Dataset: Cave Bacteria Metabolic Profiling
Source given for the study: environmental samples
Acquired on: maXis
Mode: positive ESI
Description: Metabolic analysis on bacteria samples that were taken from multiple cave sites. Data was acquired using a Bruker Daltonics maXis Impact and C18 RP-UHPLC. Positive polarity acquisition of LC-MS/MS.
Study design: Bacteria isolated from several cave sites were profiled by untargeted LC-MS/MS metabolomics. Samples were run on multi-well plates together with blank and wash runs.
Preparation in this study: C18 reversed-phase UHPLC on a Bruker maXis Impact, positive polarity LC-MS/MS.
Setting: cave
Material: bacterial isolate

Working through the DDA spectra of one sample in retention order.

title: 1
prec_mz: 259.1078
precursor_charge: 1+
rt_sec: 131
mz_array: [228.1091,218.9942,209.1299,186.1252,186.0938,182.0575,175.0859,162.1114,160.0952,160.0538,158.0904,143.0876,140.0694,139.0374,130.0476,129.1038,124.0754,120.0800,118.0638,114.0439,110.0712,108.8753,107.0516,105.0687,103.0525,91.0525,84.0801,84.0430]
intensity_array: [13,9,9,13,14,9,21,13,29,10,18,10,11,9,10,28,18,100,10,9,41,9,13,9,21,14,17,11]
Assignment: The ion is C14H15N2O3+. Another ion of the same compound would help confirm this.
Peak formulas, by exact mass: 84.0430: C4H6NO+; 84.0801: C5H10N+; 91.0525: C7H7+; 103.0525: C8H7+; 105.0687: C8H9+; 118.0638: C8H8N+; 120.0800: C8H10N+; 124.0754: C7H10NO+; 139.0374: C7H7O3+; 140.0694: C7H10NO2+; 175.0859: C10H11N2O+ (loss of C4H4O2)

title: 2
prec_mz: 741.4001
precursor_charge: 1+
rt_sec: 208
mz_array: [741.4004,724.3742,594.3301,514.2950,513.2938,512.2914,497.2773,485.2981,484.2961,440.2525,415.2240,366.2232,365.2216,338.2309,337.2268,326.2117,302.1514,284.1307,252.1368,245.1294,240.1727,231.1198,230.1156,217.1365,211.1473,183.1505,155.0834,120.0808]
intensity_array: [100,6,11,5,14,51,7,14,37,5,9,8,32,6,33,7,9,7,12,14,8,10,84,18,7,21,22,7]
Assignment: Ion C36H53N8O9+, likely [M+H]+ of C36H52N8O9; structure open.
Ranked candidates for C36H52N8O9 [M+H]+: CCC(C)C(NC(=O)C1CCCN1C(=O)CNC(=O)C1CCCN1C(=O)C(N)Cc1ccccc1)C(=O)N1CCCC1C(=O)NC(CC(N)=O)C(=O)O: 48%; something else: 52%
Peak formulas, by exact mass: 120.0808: C8H10N+; 155.0834: C7H11N2O2+; 183.1505: C10H19N2O+; 211.1473: C16H19+; 724.3742: C36H50N7O9+ (loss of NH3); 741.4004: precursor

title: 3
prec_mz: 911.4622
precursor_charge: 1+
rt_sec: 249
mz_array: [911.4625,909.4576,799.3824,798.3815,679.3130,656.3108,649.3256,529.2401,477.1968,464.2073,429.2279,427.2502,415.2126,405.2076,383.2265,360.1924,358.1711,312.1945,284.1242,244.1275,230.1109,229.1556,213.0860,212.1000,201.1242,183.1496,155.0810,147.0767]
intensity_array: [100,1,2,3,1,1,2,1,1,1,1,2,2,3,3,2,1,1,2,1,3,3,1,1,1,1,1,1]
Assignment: Ion C46H64N8NaO10+, likely [M+Na]+ of C46H64N8O10; structure open. Likely class: Carboxylic acids and derivatives. Another ion of the same compound would help confirm this.
Peak formulas, by exact mass: 183.1496: C10H19N2O+; 911.4625: precursor

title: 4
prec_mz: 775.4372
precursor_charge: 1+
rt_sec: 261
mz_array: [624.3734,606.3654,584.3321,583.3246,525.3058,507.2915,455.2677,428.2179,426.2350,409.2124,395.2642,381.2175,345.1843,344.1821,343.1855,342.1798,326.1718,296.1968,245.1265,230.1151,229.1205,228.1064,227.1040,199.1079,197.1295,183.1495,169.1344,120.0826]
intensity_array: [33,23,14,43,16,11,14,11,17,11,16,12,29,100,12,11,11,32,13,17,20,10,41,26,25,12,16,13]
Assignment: The ion is C40H60N6NaO8+. Another ion of the same compound would help confirm this.
Peak formulas, by exact mass: 120.0826: C8H10N+; 169.1344: C9H17N2O+; 183.1495: C10H19N2O+
